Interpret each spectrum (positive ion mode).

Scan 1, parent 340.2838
#1 55.0544 , 73 = C4H7+
#2 57.0337 , 37 = C3H5O+
#3 57.0701 , 86 = C4H9+
#4 60.0445 , 250 = C2H6NO+
#5 62.0601 , 116 = C2H8NO+
#6 67.0542 , 95 = C5H7+
#7 69.0698 , 186 = C5H9+
#8 71.0854 , 62 = C5H11+
#9 81.0697 , 163 = C6H9+
#10 83.0853 , 185 = C6H11+
#11 85.1011 , 32 = C6H13+
#12 93.0697 , 43 = C7H9+
#13 95.0853 , 177 = C7H11+
#14 97.1010 , 151 = C7H13+
#15 107.0854 , 43 = C8H11+
#16 109.1010 , 99 = C8H13+
#17 111.1166 , 54 = C8H15+
#18 119.0852 , 31 = C9H11+
#19 121.1010 , 55
#20 123.1165 , 57 = C9H15+
#21 133.1009 , 47 = C10H13+
#22 135.1166 , 44 = C10H15+
#23 137.0958 , 29 = C9H13O+
#24 142.1588 , 81 = C9H20N+
#25 147.1165 , 47 = C11H15+
#26 149.1323 , 33 = C11H17+
#27 154.1221 , 35 = C9H16NO+
#28 161.1321 , 35 = C12H17+
#29 172.1329 , 32 = C9H18NO2+
#30 245.2260 , 41 = C18H29+
#31 263.2362 , 68 = C18H31O+
#32 280.2628 , 515 = C18H34NO+
#33 281.2665 , 54
#34 298.2732 , 271 = C18H36NO2+
#35 322.2739 , 42 = C20H36NO2+
#36 340.2836 , 999 = C20H38NO3+ precursor
Result: Ion C20H38NO3+, likely [M+H]+ of C20H37NO3; structure open. Class: Fatty Acyls. RT = 7.6 min

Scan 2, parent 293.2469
#1 55.0544 , 55 = C4H7+
#2 67.0542 , 665 = C5H7+
#3 69.0698 , 92 = C5H9+
#4 81.0697 , 999 = C6H9+
#5 83.0853 , 89 = C6H11+
#6 93.0697 , 90 = C7H9+
#7 95.0853 , 941 = C7H11+
#8 97.1011 , 56 = C7H13+
#9 107.0853 , 93 = C8H11+
#10 109.1010 , 617 = C8H13+
#11 119.0853 , 58 = C9H11+
#12 121.1009 , 125
#13 123.1165 , 481 = C9H15+
#14 131.0853 , 63 = C10H11+
#15 133.1009 , 65 = C10H13+
#16 135.1166 , 108 = C10H15+
#17 137.1322 , 228 = C10H17+
#18 145.1009 , 57 = C11H13+
#19 147.1164 , 66 = C11H15+
#20 149.1321 , 72 = C11H17+
#21 151.1115 , 57 = C10H15O+
#22 151.1478 , 69 = C11H19+
#23 159.1164 , 65 = C12H15+
#24 161.1321 , 55 = C12H17+
#25 163.1477 , 62 = C12H19+
#26 173.1321 , 104
#27 187.1477 , 69
#28 201.0906 , 53
#29 229.0855 , 164
#30 239.0698 , 70
#31 243.2103 , 124 = C18H27+
#32 257.0803 , 734
#33 258.0839 , 106
#34 261.2207 , 146 = C18H29O+
#35 275.0909 , 172
#36 293.2469 , 413 = C19H33O2+ precursor
Result: Ion formula C19H33O2+; adduct and structure open. RT = 7.3 min

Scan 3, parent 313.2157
#1 62.0601 , 45
#2 69.0698 , 66 = C5H9+
#3 81.0697 , 73 = C6H9+
#4 93.0696 , 44 = C7H9+
#5 95.0853 , 87 = C7H11+
#6 105.0696 , 49 = C8H9+
#7 107.0489 , 63 = C7H7O+
#8 107.0852 , 68 = C8H11+
#9 109.1009 , 68 = C8H13+
#10 119.0852 , 63 = C9H11+
#11 121.0644 , 53 = C8H9O+
#12 121.1009 , 55
#13 123.1165 , 43 = C9H15+
#14 125.0594 , 38 = C7H9O2+
#15 133.1008 , 58 = C10H13+
#16 135.1164 , 36 = C10H15+
#17 145.1008 , 53 = C11H13+
#18 147.0801 , 45 = C10H11O+
#19 147.1164 , 68 = C11H15+
#20 149.0957 , 87 = C10H13O+
#21 149.1321 , 37 = C11H17+
#22 159.0800 , 40 = C11H11O+
#23 159.1163 , 58 = C12H15+
#24 161.0956 , 137 = C11H13O+
#25 163.1113 , 34 = C11H15O+
#26 187.1476 , 39 = C14H19+
#27 189.1633 , 98 = C14H21+
#28 191.1425 , 44 = C13H19O+
#29 201.1632 , 115 = C15H21+
#30 239.1422 , 41 = C17H19O+
#31 253.1580 , 37 = C18H21O+
#32 254.2471 , 90
#33 257.1527 , 35 = C17H21O2+
#34 271.1685 , 40 = C18H23O2+
#35 295.2047 , 233 = C21H27O+
#36 313.2152 , 999 = C21H29O2+ precursor
Result: Ion formula C21H29O2+; adduct and structure open. RT = 7.4 min

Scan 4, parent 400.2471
#1 60.0445 , 132
#2 79.0541 , 100 = C6H7+
#3 81.0697 , 150 = C6H9+
#4 84.0442 , 164 = C4H6NO+
#5 93.0697 , 90 = C7H9+
#6 95.0853 , 108 = C7H11+
#7 105.0697 , 257 = C8H9+
#8 107.0853 , 206 = C8H11+
#9 109.1010 , 82 = C8H13+
#10 119.0854 , 86 = C9H11+
#11 121.1009 , 86
#12 131.0853 , 82 = C10H11+
#13 133.1008 , 78 = C10H13+
#14 144.0652 , 58
#15 144.1378 , 63
#16 145.1008 , 341 = C11H13+
#17 152.0338 , 93 = C7H6NO3+
#18 152.0702 , 76 = C8H10NO2+
#19 156.0650 , 64 = C7H10NO3+
#20 159.1164 , 150 = C12H15+
#21 161.1321 , 59 = C12H17+
#22 163.1477 , 81 = C12H19+
#23 173.1322 , 64 = C13H17+
#24 178.0859 , 174 = C10H12NO2+
#25 182.0808 , 86 = C9H12NO3+
#26 188.0549 , 137
#27 196.0965 , 408 = C10H14NO3+
#28 200.0916 , 58
#29 201.1633 , 999 = C15H21+
#30 202.1667 , 106
#31 229.1945 , 87
#32 300.2890 , 76
#33 332.1846 , 75 = C19H26NO4+
#34 372.2521 , 59
#35 382.2365 , 180 = C24H32NO3+
#36 400.2471 , 367 = C24H34NO4+ precursor
Result: [M+H]+ of C24H33NO4. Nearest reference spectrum Altersetin, CC=CC=CC1C=CC2CC(C)CCC2C1(C)C(O)=C1C(=O)C(C(C)O)N=C1O; the fit is partial, so an isomer is as likely. Could also be CC=CC=CC1C=CC2CC(C)CCC2C1(C)C(=O)c1c(O)[nH]c(C(C)O)c1O. (Organoheterocyclic compounds / Pyrrolines). RT = 7.5 min

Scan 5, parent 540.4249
#1 62.0601 , 38
#2 81.0697 , 114 = C6H9+
#3 84.0806 , 50 = C5H10N+
#4 102.0911 , 269 = C5H12NO+
#5 123.1165 , 371 = C9H15+
#6 283.2624 , 431 = C18H35O2+
#7 284.2658 , 33
#8 340.3199 , 999 = C21H42NO2+
#9 341.3232 , 108
#10 366.3355 , 44 = C23H44NO2+
#11 540.4247 , 539 = C31H58NO6+ precursor
Result: Ion formula C31H58NO6+; adduct and structure open. Class: Fatty Acyls. RT = 7.4 min

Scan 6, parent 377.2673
#1 57.0701 , 75 = C4H9+
#2 67.0542 , 89 = C5H7+
#3 69.0698 , 200 = C5H9+
#4 71.0490 , 155 = C4H7O+
#5 81.0697 , 144 = C6H9+
#6 83.0853 , 90 = C6H11+
#7 93.0697 , 92 = C7H9+
#8 95.0490 , 309 = C6H7O+
#9 95.0854 , 160 = C7H11+
#10 105.0697 , 82 = C8H9+
#11 107.0854 , 127 = C8H11+
#12 109.1010 , 260 = C8H13+
#13 119.0854 , 139 = C9H11+
#14 121.1009 , 166
#15 127.0751 , 999 = C7H11O2+
#16 131.0701 , 147 = C6H11O3+
#17 133.1009 , 153 = C10H13+
#18 135.1165 , 92 = C10H15+
#19 145.1010 , 105 = C11H13+
#20 147.1165 , 214 = C11H15+
#21 155.0699 , 600 = C8H11O3+
#22 157.1008 , 144 = C12H13+
#23 159.1164 , 167 = C12H15+
#24 161.1323 , 138 = C12H17+
#25 171.1163 , 67 = C13H15+
#26 185.1322 , 89 = C14H17+
#27 187.0962 , 343 = C9H15O4+
#28 187.1478 , 86 = C14H19+
#29 201.1634 , 111 = C15H21+
#30 203.1791 , 813 = C15H23+
#31 204.1824 , 87
#32 225.1633 , 93
#33 241.1947 , 75 = C18H25+
#34 267.2102 , 117 = C20H27+
#35 359.2573 , 306 = C23H35O3+
#36 377.2670 , 65 = C23H37O4+ precursor
Result: Ion formula C23H37O4+; adduct and structure open. RT = 7.5 min

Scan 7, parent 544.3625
#1 55.0544 , 90 = C4H7+
#2 57.0701 , 114 = C4H9+
#3 67.0542 , 87 = C5H7+
#4 69.0698 , 544 = C5H9+
#5 74.0235 , 155 = C2H4NO2+
#6 81.0697 , 307 = C6H9+
#7 83.0854 , 206 = C6H11+
#8 88.0391 , 342 = C3H6NO2+
#9 93.0697 , 188 = C7H9+
#10 95.0853 , 267 = C7H11+
#11 97.1010 , 84 = C7H13+
#12 105.0696 , 83 = C8H9+
#13 107.0853 , 373 = C8H11+
#14 109.1009 , 182 = C8H13+
#15 116.0340 , 195 = C4H6NO3+
#16 119.0852 , 101 = C9H11+
#17 121.1009 , 190
#18 123.1166 , 103 = C9H15+
#19 134.0445 , 999 = C4H8NO4+
#20 135.1165 , 93 = C10H15+
#21 145.1008 , 139 = C11H13+
#22 147.1164 , 90 = C11H15+
#23 149.1321 , 140 = C11H17+
#24 155.0852 , 124 = C12H11+
#25 157.1009 , 430 = C12H13+
#26 159.1164 , 82 = C12H15+
#27 161.0957 , 115 = C11H13O+
#28 163.1477 , 104 = C12H19+
#29 173.0957 , 486 = C12H13O+
#30 175.1114 , 570 = C12H15O+
#31 187.1115 , 208 = C13H15O+
#32 189.1273 , 102 = C13H17O+
#33 191.1062 , 101 = C12H15O2+
#34 215.1426 , 89 = C15H19O+
#35 269.1892 , 87 = C19H25O+
#36 377.3191 , 318 = C28H41+
Result: Ion C32H50NO6+, likely [M+H]+ of C32H49NO6; structure open. RT = 7.3 min

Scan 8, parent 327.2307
#1 62.0601 , 121
#2 69.0698 , 39 = C5H9+
#3 81.0697 , 67 = C6H9+
#4 95.0853 , 58 = C7H11+
#5 107.0852 , 37 = C8H11+
#6 109.0645 , 47 = C7H9O+
#7 109.1010 , 40 = C8H13+
#8 119.0853 , 39 = C9H11+
#9 139.0750 , 62 = C8H11O2+
#10 145.1008 , 99 = C11H13+
#11 147.1164 , 41 = C11H15+
#12 157.1008 , 41 = C12H13+
#13 159.1163 , 43 = C12H15+
#14 183.1164 , 39 = C14H15+
#15 185.1320 , 66 = C14H17+
#16 187.1477 , 150 = C14H19+
#17 189.1633 , 113 = C14H21+
#18 197.1320 , 42 = C15H17+
#19 199.1477 , 53 = C15H19+
#20 207.1164 , 40
#21 211.1114 , 45 = C15H15O+
#22 211.1473 , 38 = C16H19+
#23 213.1270 , 41 = C15H17O+
#24 221.1319 , 36
#25 225.1271 , 47 = C16H17O+
#26 235.1475 , 80
#27 239.1424 , 62 = C17H19O+
#28 252.1502 , 44
#29 253.1580 , 115 = C18H21O+
#30 267.2101 , 198 = C20H27+
#31 277.1943 , 138 = C21H25+
#32 284.1764 , 37
#33 295.2048 , 464 = C21H27O+
#34 296.2081 , 52
#35 309.2203 , 65 = C22H29O+
#36 327.2308 , 999 = C22H31O2+ precursor
Result: Ion formula C22H31O2+; adduct and structure open. RT = 7.4 min

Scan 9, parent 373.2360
#1 67.0542 , 34
#2 69.0698 , 79 = C5H9+
#3 81.0697 , 161 = C6H9+
#4 83.0854 , 38
#5 95.0853 , 184 = C7H11+
#6 97.1010 , 74 = C7H13+
#7 107.0854 , 31
#8 109.1010 , 218 = C8H13+
#9 121.1009 , 42
#10 123.1165 , 240 = C9H15+
#11 135.1166 , 82 = C10H15+
#12 137.0594 , 64 = C8H9O2+
#13 137.1322 , 66 = C10H17+
#14 149.1321 , 147 = C11H17+
#15 181.0491 , 999 = C9H9O4+
#16 182.0527 , 50
#17 191.1789 , 45 = C14H23+
#18 195.0648 , 150 = C10H11O4+
#19 205.1947 , 85 = C15H25+
#20 207.0648 , 46 = C11H11O4+
#21 209.0802 , 57 = C11H13O4+
#22 223.0958 , 37
#23 373.2362 , 410 = C23H33O4+ precursor
Result: Ion formula C23H33O4+; adduct and structure open. RT = 7.4 min

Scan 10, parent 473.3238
#1 67.0542 , 69 = C5H7+
#2 69.0698 , 57 = C5H9+
#3 81.0697 , 85 = C6H9+
#4 85.0646 , 54 = C5H9O+
#5 93.0697 , 43 = C7H9+
#6 95.0489 , 130 = C6H7O+
#7 95.0854 , 92 = C7H11+
#8 97.0647 , 82 = C6H9O+
#9 107.0854 , 110 = C8H11+
#10 109.0646 , 44 = C7H9O+
#11 109.1009 , 120 = C8H13+
#12 111.0801 , 107 = C7H11O+
#13 113.0594 , 71 = C6H9O2+
#14 121.1009 , 157
#15 123.1166 , 42 = C9H15+
#16 131.0853 , 51 = C10H11+
#17 133.1009 , 83 = C10H13+
#18 135.1165 , 60 = C10H15+
#19 145.1008 , 89 = C11H13+
#20 147.1166 , 109 = C11H15+
#21 157.1008 , 190 = C12H13+
#22 159.1165 , 129 = C12H15+
#23 171.1162 , 63 = C13H15+
#24 173.1321 , 53 = C13H17+
#25 175.1116 , 70 = C12H15O+
#26 197.1324 , 56 = C15H17+
#27 211.1479 , 45 = C16H19+
#28 253.1945 , 617 = C19H25+
#29 254.1983 , 63
#30 271.2051 , 999 = C19H27O+
#31 272.2088 , 112
#32 395.2932 , 558 = C27H39O2+
#33 396.2967 , 99
#34 413.3039 , 87 = C27H41O3+
#35 455.3148 , 179 = C29H43O4+
#36 473.3254 , 154 = C29H45O5+ precursor
Result: Ion C29H45O5+, likely [M+H]+ of C29H44O5; structure open. RT = 7.4 min

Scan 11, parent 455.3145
#1 55.0545 , 125 = C4H7+
#2 57.0700 , 79 = C4H9+
#3 67.0542 , 107 = C5H7+
#4 69.0698 , 229 = C5H9+
#5 81.0697 , 352 = C6H9+
#6 83.0854 , 118 = C6H11+
#7 85.0646 , 782 = C5H9O+
#8 93.0697 , 98 = C7H9+
#9 95.0853 , 240 = C7H11+
#10 97.0647 , 100 = C6H9O+
#11 99.0803 , 246 = C6H11O+
#12 107.0853 , 188 = C8H11+
#13 109.0645 , 113 = C7H9O+
#14 109.1010 , 460 = C8H13+
#15 113.0594 , 405 = C6H9O2+
#16 119.0853 , 114 = C9H11+
#17 121.1008 , 123
#18 133.1008 , 93 = C10H13+
#19 135.1164 , 98 = C10H15+
#20 137.0595 , 501 = C8H9O2+
#21 137.0960 , 108 = C9H13O+
#22 147.1164 , 96 = C11H15+
#23 155.1062 , 184 = C9H15O2+
#24 157.1008 , 76 = C12H13+
#25 159.1164 , 90 = C12H15+
#26 161.0956 , 105 = C11H13O+
#27 161.1323 , 79 = C12H17+
#28 173.0956 , 252 = C12H13O+
#29 187.1111 , 129 = C13H15O+
#30 253.1949 , 94 = C19H25+
#31 269.1891 , 95 = C19H25O+
#32 287.0692 , 114
#33 301.2156 , 282 = C20H29O2+
#34 423.2887 , 110 = C28H39O3+
#35 437.3047 , 145 = C29H41O3+
#36 455.3147 , 999 = C29H43O4+ precursor
Result: Tentative composition C29H43O4+. RT = 7.4 min

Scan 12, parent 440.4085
#1 57.0701 , 33 = C4H9+
#2 62.0601 , 167 = C2H8NO+
#3 81.0696 , 31 = C6H9+
#4 84.0806 , 34 = C5H10N+
#5 85.0646 , 68 = C5H9O+
#6 102.0911 , 166 = C5H12NO+
#7 123.1165 , 42 = C9H15+
#8 283.2624 , 429 = C18H35O2+
#9 284.2659 , 45
#10 300.2888 , 112 = C18H38NO2+
#11 340.3199 , 698 = C21H42NO2+
#12 341.3233 , 92
#13 440.4085 , 999 = C27H54NO3+ precursor
Result: Ion C27H54NO3+, likely [M+H]+ of C27H53NO3; structure open. Class: Fatty Acyls. RT = 7.3 min.
Structure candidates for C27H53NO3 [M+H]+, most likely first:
CCCCCCCCCCCCCCCC(=O)OCCN1C(C)(C)CC(O)CC1(C)C (in silico) 0.20
not listed 0.80

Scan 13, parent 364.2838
#1 62.0601 , 141 = C2H8NO+
#2 67.0542 , 54 = C5H7+
#3 81.0697 , 80 = C6H9+
#4 86.0598 , 50 = C4H8NO+
#5 87.0439 , 97 = C4H7O2+
#6 93.0697 , 32
#7 95.0853 , 71 = C7H11+
#8 98.0598 , 43 = C5H8NO+
#9 104.0704 , 124 = C4H10NO2+
#10 107.0853 , 32
#11 109.1010 , 52 = C8H13+
#12 121.1009 , 39
#13 168.1014 , 44 = C9H14NO2+
#14 198.1120 , 213 = C10H16NO3+
#15 304.2625 , 999 = C20H34NO+
#16 305.2663 , 134
#17 322.2730 , 64 = C20H36NO2+
Result: Ion formula C22H38NO3+; adduct and structure open. RT = 7.4 min.
Structure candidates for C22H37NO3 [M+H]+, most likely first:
CCC=CCC=CCC=CCCCCCCCC(=O)NCCOC(C)=O (in silico) 0.10
not listed 0.90

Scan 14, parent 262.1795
#1 55.0544 , 17 = C4H7+
#2 57.0700 , 22 = C4H9+
#3 67.0542 , 94 = C5H7+
#4 69.0698 , 28 = C5H9+
#5 79.0540 , 18 = C6H7+
#6 81.0697 , 140 = C6H9+
#7 83.0853 , 32 = C6H11+
#8 91.0540 , 17 = C7H7+
#9 93.0696 , 35 = C7H9+
#10 95.0489 , 18 = C6H7O+
#11 95.0853 , 147 = C7H11+
#12 97.1009 , 29 = C7H13+
#13 105.0696 , 19 = C8H9+
#14 107.0852 , 32 = C8H11+
#15 109.1009 , 101 = C8H13+
#16 119.0853 , 23 = C9H11+
#17 121.1008 , 41
#18 123.1165 , 53 = C9H15+
#19 124.0390 , 96 = C6H6NO2+
#20 133.1008 , 35 = C10H13+
#21 135.1165 , 28 = C10H15+
#22 137.1322 , 25 = C10H17+
#23 138.0546 , 42 = C7H8NO2+
#24 147.1163 , 30 = C11H15+
#25 149.1321 , 27 = C11H17+
#26 151.1477 , 19 = C11H19+
#27 161.1320 , 31 = C12H17+
#28 163.1476 , 26 = C12H19+
#29 165.1633 , 20 = C12H21+
#30 166.0857 , 35 = C9H12NO2+
#31 175.1476 , 19 = C13H19+
#32 192.1014 , 29 = C11H14NO2+
#33 213.1269 , 17 = C15H17O+
#34 231.1375 , 24 = C15H19O2+
#35 245.2257 , 80
#36 262.1794 , 999 = C16H24NO2+ precursor
Result: Ion formula C16H24NO2+; adduct and structure open. RT = 7.5 min

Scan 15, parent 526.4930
#1 127.1114 , 52 = C8H15O+
#2 184.1691 , 999 = C11H22NO+
#3 185.1727 , 50
#4 326.3043 , 60 = C20H40NO2+
#5 526.4929 , 879 = C31H64N3O3+ precursor
Result: Ion C31H64N3O3+, likely [M+H]+ of C31H63N3O3; structure open. RT = 7.3 min.
Structure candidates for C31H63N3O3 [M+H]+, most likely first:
CCCCCCCC(=O)NCCCNCCCCNC(=O)CCCCCCCCCCCCCCCO (in silico) 0.06
CCCCCCCCCCCCCC(O)CC(=O)NCCCCNCCCNC(=O)CCCCCCC (in silico) 0.04
not listed 0.90

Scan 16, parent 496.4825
#1 113.0957 , 38
#2 170.1535 , 953 = C10H20NO+
#3 171.1569 , 48
#4 184.1691 , 34
#5 310.3094 , 86 = C20H40NO+
#6 496.4822 , 999 = C30H62N3O2+ precursor
Result: Ion C30H62N3O2+, likely [M+H]+ of C30H61N3O2; structure open. Class: Fatty Acyls. RT = 7.4 min.
Structure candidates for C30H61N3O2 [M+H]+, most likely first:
CCCCCCCCCCCCCCCC(=O)NCCCCNCCCNC(=O)CCCCCC (in silico) 0.11
not listed 0.89

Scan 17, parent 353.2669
#1 55.0544 , 100 = C4H7+
#2 67.0542 , 481 = C5H7+
#3 69.0698 , 183 = C5H9+
#4 79.0541 , 150 = C6H7+
#5 81.0697 , 676 = C6H9+
#6 83.0853 , 165 = C6H11+
#7 93.0697 , 317 = C7H9+
#8 95.0853 , 713 = C7H11+
#9 97.1011 , 158 = C7H13+
#10 105.0696 , 132 = C8H9+
#11 107.0854 , 350 = C8H11+
#12 109.1010 , 484 = C8H13+
#13 119.0853 , 176 = C9H11+
#14 121.1010 , 370
#15 123.0803 , 126 = C8H11O+
#16 123.1166 , 261 = C9H15+
#17 131.0853 , 165 = C10H11+
#18 133.1008 , 151 = C10H13+
#19 135.1166 , 372 = C10H15+
#20 137.0959 , 136 = C9H13O+
#21 137.1324 , 136 = C10H17+
#22 145.1009 , 160 = C11H13+
#23 147.1165 , 159 = C11H15+
#24 149.1322 , 277 = C11H17+
#25 159.1165 , 185 = C12H15+
#26 161.1321 , 135 = C12H17+
#27 163.1478 , 190 = C12H19+
#28 173.1323 , 219 = C13H17+
#29 187.1480 , 134 = C14H19+
#30 243.2104 , 295 = C18H27+
#31 261.2208 , 999 = C18H29O+
#32 262.2245 , 145
#33 312.2530 , 127
#34 335.2569 , 101 = C21H35O3+
#35 335.2939 , 129
#36 353.2675 , 290 = C21H37O4+ precursor
Result: [M+H]+ of MG 18:3, C21H36O4. RT = 7.3 min

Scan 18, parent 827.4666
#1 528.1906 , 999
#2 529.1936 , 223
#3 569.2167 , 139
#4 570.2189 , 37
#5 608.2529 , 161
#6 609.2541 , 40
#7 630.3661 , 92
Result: Unassigned. RT = 7.5 min

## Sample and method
Species: Alternaria
Mass spectrometer: Q Exactive
Preparation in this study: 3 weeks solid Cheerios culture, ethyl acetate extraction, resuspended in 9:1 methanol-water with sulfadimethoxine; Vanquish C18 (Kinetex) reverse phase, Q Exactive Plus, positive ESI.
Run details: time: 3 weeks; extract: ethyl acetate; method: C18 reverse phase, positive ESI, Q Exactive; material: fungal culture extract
Data set: Chemical and Genetic Fungal Diversity
Keywords: LCMS, ALTERNARIA
